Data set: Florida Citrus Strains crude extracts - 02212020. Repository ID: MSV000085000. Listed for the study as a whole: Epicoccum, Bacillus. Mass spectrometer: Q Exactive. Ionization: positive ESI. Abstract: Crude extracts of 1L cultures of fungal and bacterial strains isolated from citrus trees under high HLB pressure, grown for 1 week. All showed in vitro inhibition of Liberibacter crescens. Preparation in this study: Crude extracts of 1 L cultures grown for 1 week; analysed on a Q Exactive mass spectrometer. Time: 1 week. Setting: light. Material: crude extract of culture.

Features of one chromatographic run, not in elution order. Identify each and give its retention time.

{"spectrum": "S1", "parent_mz": 217.0977, "precursor_charge": "1+", "peak_list": [[91.0554, 36], [100.0401, 1000, "C4H6NO2+"], [118.0658, 414, "C8H8N+"], [130.0658, 219, "C9H8N+"], [157.0767, 417, "C10H9N2+"], [158.0606, 369, "C10H8NO+"], [171.0931, 70, "C11H11N2+"], [175.0874, 750, "C10H11N2O+"], [199.0880, 58, "C12H11N2O+"], [217.0980, 107, "C12H13N2O2+ (precursor)"]]}
-> Likely formula C12H12N2O2 ([M+H]+, ion C12H13N2O2+). Likely class: Indoles and derivatives. Confidence 0.98. Eluted at 0.05 min.
Candidates for C12H12N2O2 [M+H]+, with the chance of each: N-Acetyl-beta-oxotryptamine, CC(=O)NCC(=O)c1c[nH]c2ccccc12 (41%) | N-[(1S)-1-(1H-indol-3-yl)-2-oxoethyl]acetamide, CC(=O)NC(C=O)c1c[nH]c2ccccc12 (4%) | none of these (55%)

{"spectrum": "S2", "parent_mz": 229.0651, "precursor_charge": "1+", "peak_list": [[137.0716, 85, "C7H9N2O+"], [181.0979, 156, "C9H13N2O2+"], [183.0594, 1000, "C8H11N2OS+"], [199.0457, 48], [211.0545, 137, "C9H11N2O2S+"], [229.0651, 193, "C9H13N2O3S+ (precursor)"]]}
-> Composition C9H13N2O3S+; not identified further. Likely class: Carboxylic acids and derivatives. Confidence 0.95. Eluted at 0.65 min.

{"spectrum": "S3", "parent_mz": 150.0555, "precursor_charge": "1+", "peak_list": [[94.0660, 276, "C6H8N+"], [99.0040, 9], [106.0659, 108, "C7H8N+"], [122.0200, 28], [122.0607, 225, "C7H8NO+"], [132.0041, 11], [132.0813, 15], [150.0556, 1000, "C8H8NO2+ (precursor)"]]}
-> Composition C8H8NO2+; not identified further. Likely class: Pyridines and derivatives. Confidence 1.00. Eluted at 0.79 min.
Candidates for C8H9NO3 [M+H-H2O]+, with the chance of each: Pyridoxal, Cc1ncc(CO)c(C=O)c1O (30%) | none of these (70%)

{"spectrum": "S4", "parent_mz": 173.1290, "precursor_charge": "1+", "peak_list": [[113.1081, 54, "C6H13N2+"], [114.0921, 1000, "C6H12NO+"], [131.1185, 543, "C6H15N2O+"], [173.1292, 136, "C8H17N2O2+ (precursor)"]]}
-> Composition C8H17N2O2+; not identified further. Likely class: Carboxylic acids and derivatives. Confidence 1.00. Eluted at 0.95 min.

{"spectrum": "S5", "parent_mz": 179.0939, "precursor_charge": "1+", "peak_list": [[95.0612, 235, "C5H7N2+"], [120.0564, 31], [137.0827, 1000, "C6H9N4+"], [151.0872, 54], [161.0824, 35], [179.0937, 125, "C8H11N4O+ (precursor)"]]}
-> Likely formula C8H10N4O ([M+H]+, ion C8H11N4O+). Confidence 0.91. Eluted at 0.37 min.

{"spectrum": "S6", "parent_mz": 157.0978, "precursor_charge": "1+", "peak_list": [[75.0564, 35, "C2H7N2O+"], [83.0501, 192, "C5H7O+"], [84.0817, 258, "C5H10N+"], [86.0973, 19, "C5H12N+"], [93.0708, 21], [97.0294, 32, "C5H5O2+"], [97.0657, 35, "C6H9O+"], [97.9923, 39], [100.0766, 276, "C5H10NO+"], [101.1081, 23, "C5H13N2+"], [112.0765, 386, "C6H10NO+"], [115.0874, 23, "C5H11N2O+"], [115.9647, 40], [129.1029, 140, "C6H13N2O+"], [139.0393, 24], [139.0757, 24], [140.0712, 28, "C7H10NO2+"], [157.0978, 1000, "C7H13N2O2+ (precursor)"]]}
-> Likely formula C7H12N2O2 ([M+H]+, ion C7H13N2O2+). Likely class: Carboxylic acids and derivatives. Confidence 0.96. Eluted at 1.00 min.

{"spectrum": "S7", "parent_mz": 151.0872, "precursor_charge": "1+", "peak_list": [[100.0252, 18], [109.0768, 331, "C6H9N2+"], [110.0608, 113, "C6H8NO+"], [123.9650, 48], [128.0198, 40], [133.0766, 31, "C8H9N2+"], [151.0872, 1000, "C8H11N2O+ (precursor)"]]}
-> Composition C8H11N2O+; not identified further. Confidence 1.00. Eluted at 0.50 min.

{"spectrum": "S8", "parent_mz": 240.0313, "precursor_charge": "1+", "peak_list": [[83.0113, 26, "C2H4NaO2+"], [107.9886, 123, "C3H3NNaS+"], [113.0218, 41, "C3H6NaO3+"], [136.0764, 42, "C8H10NO+"], [148.0375, 463, "C6H7NNaO2+"], [149.9988, 28, "C5H5NNaOS+"], [155.0321, 643, "C5H8NaO4+"], [167.0799, 83], [180.0663, 27], [193.0957, 26], [222.0208, 27, "C8H9NNaO3S+"], [222.0773, 34], [240.0312, 1000, "C8H11NNaO4S+ (precursor)"]]}
-> Likely formula C8H11NO4S ([M+Na]+, ion C8H11NNaO4S+). Confidence 0.90. Eluted at 0.99 min.

{"spectrum": "S9", "parent_mz": 161.0827, "precursor_charge": "1+", "peak_list": [[79.0300, 180, "C4H3N2+"], [92.0503, 66, "C6H6N+"], [93.0456, 526, "C5H5N2+"], [94.0408, 31], [94.0534, 31], [95.0612, 154, "C5H7N2+"], [96.0452, 191], [107.0611, 57, "C6H7N2+"], [108.0564, 79, "C5H6N3+"], [111.0559, 74], [118.0659, 114], [119.0612, 201, "C7H7N2+"], [120.0563, 867, "C6H6N3+"], [121.0641, 218, "C6H7N3+•"], [134.0719, 160, "C7H8N3+"], [136.0513, 37], [144.0449, 74], [161.0829, 1000, "C8H9N4+ (precursor)"]]}
-> Composition C8H9N4+; not identified further. Confidence 1.00. Eluted at 0.38 min.

{"spectrum": "S10", "parent_mz": 231.1133, "precursor_charge": "1+", "peak_list": [[84.9606, 32], [125.0716, 41, "C6H9N2O+"], [151.0735, 176], [172.0764, 1000, "C11H10NO+"], [203.1189, 116, "C12H15N2O+"], [231.1126, 304, "C13H15N2O2+ (precursor)"]]}
-> Likely formula C13H14N2O2 ([M+H]+, ion C13H15N2O2+). Confidence 0.95. Eluted at 1.00 min.
Candidates for C13H11NO2 [M+NH4]+, with the chance of each: balazipone, CC(=O)C(=Cc1cccc(C#N)c1)C(C)=O (11%) | none of these (89%)

{"spectrum": "S11", "parent_mz": 275.1034, "precursor_charge": "1+", "peak_list": [[86.0610, 139, "C4H8NO+"], [107.0499, 188, "C7H7O+"], [123.0450, 67, "C7H7O2+"], [125.0718, 55, "C6H9N2O+"], [144.0448, 31], [162.0555, 1000, "C9H8NO2+"], [229.0980, 241, "C13H13N2O2+"], [247.1085, 43, "C13H15N2O3+"], [257.0929, 547, "C14H13N2O3+"], [275.1038, 255, "C14H15N2O4+ (precursor)"]]}
-> Likely formula C14H14N2O4 ([M+H]+, ion C14H15N2O4+). Confidence 0.94. Eluted at 0.18 min.
Candidates for C14H14N2O4 [M+H]+, with the chance of each: 4-[(4-oxo-1H-quinoline-2-carbonyl)amino]butanoic acid, O=C(O)CCCNC(=O)c1cc(=O)c2ccccc2[nH]1 (13%) | O=C1NC(=Cc2ccc(O)cc2)C(=O)N2CC(O)CC12 (in silico) (4%) | none of these (83%)

{"spectrum": "S12", "parent_mz": 246.0994, "precursor_charge": "1+", "peak_list": [[182.1015, 62], [200.0938, 556, "C10H10N5+"], [228.0887, 587, "C11H10N5O+"], [246.0994, 1000, "C11H12N5O2+ (precursor)"]]}
-> Ion formula probably C11H12N5O2+. Confidence 0.82. Eluted at 0.91 min.
Candidates for C11H11N5O2 [M+H]+, with the chance of each: CC1=CC(O)N(c2ncnc3c2ncn3C)C1=O (in silico) (12%) | CNc1nc2[nH]c(C(=O)O)cc2c2c1ncn2C (3%) | none of these (85%)

{"spectrum": "S13", "parent_mz": 220.0646, "precursor_charge": "1+", "peak_list": [[91.0399, 89, "C3H7O3+"], [112.0223, 1000, "C5H6NS+"], [124.0224, 70, "C6H6NS+"], [125.0299, 31], [138.0379, 119, "C7H8NS+"], [139.0753, 42, "C8H11O2+"], [142.0319, 33], [154.0330, 63, "C7H8NOS+"], [166.0329, 63, "C8H8NOS+"], [167.0701, 49], [173.0947, 31], [179.0795, 119], [184.0434, 205, "C8H10NO2S+"], [202.0540, 802, "C8H12NO3S+"], [202.0703, 104], [202.0983, 86], [220.0647, 181, "C8H14NO4S+ (precursor)"]]}
-> Likely formula C8H13NO4S ([M+H]+, ion C8H14NO4S+). Confidence 0.86. Eluted at 0.77 min.
Candidates for C8H13NO4S [M+H]+, with the chance of each: CC1=NC2C(OC(CO)C(O)C2O)S1 (44%) | none of these (56%)

{"spectrum": "S14", "parent_mz": 261.1242, "precursor_charge": "1+", "peak_list": [[98.0608, 154, "C5H8NO+"], [107.0499, 226, "C7H7O+ hydroxybenzyl"], [113.0717, 36, "C5H9N2O+"], [119.0499, 31, "C8H7O+"], [136.0762, 883, "C8H10NO+ tyrosine immonium"], [147.0446, 56, "C9H7O2+"], [154.0742, 61], [155.0820, 155, "C7H11N2O2+"], [188.1077, 32, "C12H14NO+"], [233.1292, 100, "C13H17N2O2+"], [261.1242, 1000, "C14H17N2O3+ (precursor)"]]}
-> cyclo(tyrosyl-prolyl), C14H16N2O3, [M+H]+, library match (level 2). SMILES O=C1C(Cc2ccc(O)cc2)N=C(O)C2CCCN12. Belongs to Organic acids and derivatives > Carboxylic acids and derivatives. Eluted at 0.04 min.

{"spectrum": "S15", "parent_mz": 340.1625, "precursor_charge": "1+", "peak_list": [[97.0293, 37], [164.0937, 1000, "C7H10N5+"], [308.1363, 186, "C13H18N5O4+"], [322.1526, 35], [340.1628, 740, "C14H22N5O5+ (precursor)"]]}
-> Likely formula C14H21N5O5 ([M+H]+, ion C14H22N5O5+). Confidence 0.92. Eluted at 0.82 min.

{"spectrum": "S16", "parent_mz": 155.0820, "precursor_charge": "1+", "peak_list": [[82.0660, 40, "C5H8N+"], [90.9484, 14], [97.0767, 10, "C5H9N2+"], [98.0609, 16, "C5H8NO+"], [99.0925, 30, "C5H11N2+"], [108.0689, 26, "C6H8N2+•"], [109.0766, 25, "C6H9N2+"], [111.0561, 18, "C5H7N2O+"], [112.0287, 19], [113.9643, 69], [124.0638, 55, "C6H8N2O+•"], [125.0716, 68, "C6H9N2O+"], [127.0736, 14], [127.0873, 105, "C6H11N2O+"], [131.9749, 36], [137.0713, 154, "C7H9N2O+"], [137.1077, 40], [155.0821, 1000, "C7H11N2O2+ (precursor)"]]}
-> Likely formula C7H10N2O2 ([M+H]+, ion C7H11N2O2+). Likely class: Diazines. Confidence 0.94. Eluted at 0.88 min.

{"spectrum": "S17", "parent_mz": 199.1087, "precursor_charge": "1+", "peak_list": [[100.0765, 1000, "C5H10NO+"], [121.0766, 30], [125.0716, 170, "C6H9N2O+"], [153.1028, 354, "C8H13N2O+"], [163.0872, 59, "C9H11N2O+"], [181.0979, 258, "C9H13N2O2+"], [199.1085, 327, "C9H15N2O3+ (precursor)"]]}
-> Likely formula C9H14N2O3 ([M+H]+, ion C9H15N2O3+). Confidence 0.90. Eluted at 1.05 min.
Candidates for C9H14N2O3 [M+H]+, with the chance of each: 2-Methyl-3-(2',3',4'-trihydroxybutyl)pyrazine, Cc1nccnc1CC(O)C(O)CO (10%) | 4-(6-methylpyrazin-2-yl)butane-1,2,3-triol, Cc1cncc(CC(O)C(O)CO)n1 (8%) | none of these (82%)

{"spectrum": "S18", "parent_mz": 191.1299, "precursor_charge": "1+", "peak_list": [[81.0456, 63, "C4H5N2+"], [122.0719, 102, "C6H8N3+"], [123.0797, 17], [124.0875, 27, "C6H10N3+"], [128.9514, 10], [133.0766, 202, "C8H9N2+"], [146.9618, 7], [150.1031, 14, "C8H12N3+"], [163.0508, 23], [163.0982, 7], [174.1032, 32, "C10H12N3+"], [191.1298, 1000, "C10H15N4+ (precursor)"]]}
-> Composition C10H15N4+; not identified further. Confidence 0.96. Eluted at 0.59 min.

{"spectrum": "S19", "parent_mz": 272.1135, "precursor_charge": "1+", "peak_list": [[96.0452, 696, "C5H6NO+"], [97.0292, 130, "C5H5O2+"], [110.0608, 106, "C6H8NO+"], [127.0395, 51, "C6H7O3+"], [240.0872, 96, "C11H14NO5+"], [254.1026, 26], [272.1134, 1000, "C12H18NO6+ (precursor)"]]}
-> Composition C12H18NO6+; not identified further. Likely class: Organooxygen compounds. Confidence 0.99. Eluted at 0.58 min.
Candidates, with the chance of each: COC1OC(C[n+]2cccc(O)c2)C(O)C(O)C1O as [M]+ (in silico) (12%) | COC1OC(CO)C(O)C(O)C1n1ccc(=O)cc1 as [M+H]+ (9%) | 6-(hydroxymethyl)-2-methoxy-5-pyridin-2-yloxyoxane-3,4-diol, COC1OC(CO)C(Oc2ccccn2)C(O)C1O as [M+H]+ (4%) | none of these (75%)

{"spectrum": "S20", "parent_mz": 224.1286, "precursor_charge": "1+", "peak_list": [[94.0660, 216, "C6H8N+"], [99.0449, 215, "C5H7O2+"], [113.9644, 63], [131.0709, 191, "C6H11O3+"], [131.9749, 25], [141.9592, 45], [148.0762, 27], [155.9753, 74], [156.9827, 31], [159.9697, 64], [177.9573, 64], [192.1026, 677, "C11H14NO2+"], [195.0774, 96], [200.9731, 74], [206.0818, 21], [224.1287, 1000, "C12H18NO3+ (precursor)"]]}
-> Composition C12H18NO3+; not identified further. Confidence 0.97. Eluted at 0.98 min.

{"spectrum": "S21", "parent_mz": 204.1032, "precursor_charge": "1+", "peak_list": [[118.0659, 133, "C8H8N+"], [132.0815, 63, "C9H10N+"], [159.0686, 47], [160.0763, 1000, "C10H10NO+"], [204.1023, 528, "C12H14NO2+ (precursor)"]]}
-> Composition C12H14NO2+; not identified further. Confidence 0.93. Eluted at 0.86 min.
Candidates for C12H13NO2 [M+H]+, with the chance of each: 2-(2-methylquinolin-4-yl)oxyethanol, Cc1cc(OCCO)c2ccccc2n1 (23%) | none of these (77%)

{"spectrum": "S22", "parent_mz": 286.1294, "precursor_charge": "1+", "peak_list": [[97.0292, 81, "C5H5O2+"], [110.0608, 692, "C6H8NO+"], [127.0395, 31, "C6H7O3+"], [254.1031, 188, "C12H16NO5+"], [286.1294, 1000, "C13H20NO6+ (precursor)"]]}
-> Likely formula C13H19NO6 ([M+H]+, ion C13H20NO6+). Confidence 0.97. Eluted at 0.76 min.
Candidates for C13H19NO6 [M+H]+, with the chance of each: COC1C(CO)OC(Oc2ccc(N)cc2)C(O)C1O (5%) | 2-(4-aminophenoxy)-6-(methoxymethyl)oxane-3,4,5-triol, COCC1OC(Oc2ccc(N)cc2)C(O)C(O)C1O (4%) | COC1C(O)C(CO)OC(Oc2ccc(N)cc2)C1O (4%) | none of these (87%)

{"spectrum": "S23", "parent_mz": 200.0386, "precursor_charge": "1+", "peak_list": [[86.0068, 767, "C3H4NS+"], [88.9693, 106, "C2HO2S+"], [97.0293, 197, "C5H5O2+"], [128.0172, 488, "C5H6NOS+"], [128.9514, 479], [129.9963, 277, "C4H4NO2S+"], [135.9459, 170], [146.9619, 376], [152.0171, 772, "C7H6NOS+"], [153.9565, 90], [154.0326, 103, "C7H8NOS+"], [154.1066, 102], [156.0120, 248, "C6H6NO2S+"], [158.9621, 205], [164.0171, 1000, "C8H6NOS+"], [176.9835, 163], [182.0278, 433, "C8H8NO2S+"], [200.0384, 759, "C8H10NO3S+ (precursor)"]]}
-> Composition C8H10NO3S+; not identified further. Confidence 1.00. Eluted at 1.11 min.

{"spectrum": "S24", "parent_mz": 195.0769, "precursor_charge": "1+", "peak_list": [[125.0716, 1000, "C6H9N2O+"], [138.0666, 50], [153.0664, 220, "C7H9N2O2+"], [177.1029, 287], [195.0767, 605, "C9H11N2O3+ (precursor)"]]}
-> Composition C9H11N2O3+; not identified further. Confidence 0.98. Eluted at 0.67 min.
Candidates for C9H12N2O4 [M+H-H2O]+, with the chance of each: O=C(O)CC1NC(=O)C2CCCN2C1=O (45%) | none of these (55%)

{"spectrum": "S25", "parent_mz": 218.0493, "precursor_charge": "1+", "peak_list": [[86.0068, 263, "C3H4NS+"], [95.0501, 60, "C6H7O+"], [97.0294, 67, "C5H5O2+"], [112.0223, 133, "C5H6NS+"], [114.0921, 291, "C6H12NO+"], [128.0172, 146, "C5H6NOS+"], [129.9963, 60, "C4H4NO2S+"], [131.1185, 218], [137.0603, 183, "C8H9O2+"], [140.0170, 67, "C6H6NOS+"], [152.0171, 397, "C7H6NOS+"], [156.0121, 92, "C6H6NO2S+"], [158.0608, 119], [164.0171, 430, "C8H6NOS+"], [173.1292, 423], [182.0278, 248, "C8H8NO2S+"], [183.0659, 130], [200.0385, 1000, "C8H10NO3S+"]]}
-> Likely formula C8H11NO4S ([M+H]+, ion C8H12NO4S+). Confidence 0.98. Eluted at 1.01 min.

{"spectrum": "S26", "parent_mz": 172.0976, "precursor_charge": "1+", "peak_list": [[111.0812, 54, "C7H11O+"], [112.0765, 226, "C6H10NO+"], [126.0921, 123, "C7H12NO+"], [130.0869, 36], [130.9671, 59], [131.0708, 34], [137.0602, 63, "C8H9O2+"], [148.9777, 135], [154.0868, 1000, "C8H12NO2+"], [172.0975, 298, "C8H14NO3+ (precursor)"]]}
-> Likely formula C8H13NO3 ([M+H]+, ion C8H14NO3+). Confidence 0.84. Eluted at 1.06 min.

{"spectrum": "S27", "parent_mz": 181.0976, "precursor_charge": "1+", "peak_list": [[84.0453, 42, "C4H6NO+"], [97.0770, 58, "C5H9N2+"], [98.0608, 41, "C5H8NO+"], [101.0316, 52], [106.0239, 30], [110.0371, 54], [111.9692, 67], [114.0556, 54, "C5H8NO2+"], [115.0291, 327], [124.0344, 225], [125.0716, 518, "C6H9N2O+"], [136.0440, 57], [137.0419, 77], [153.1028, 1000, "C8H13N2O+"], [153.1385, 77], [163.0876, 48, "C9H11N2O+"], [167.0815, 43, "C8H11N2O2+"], [181.0975, 973, "C9H13N2O2+ (precursor)"]]}
-> Composition C9H13N2O2+; not identified further. Confidence 0.99. Eluted at 0.84 min.
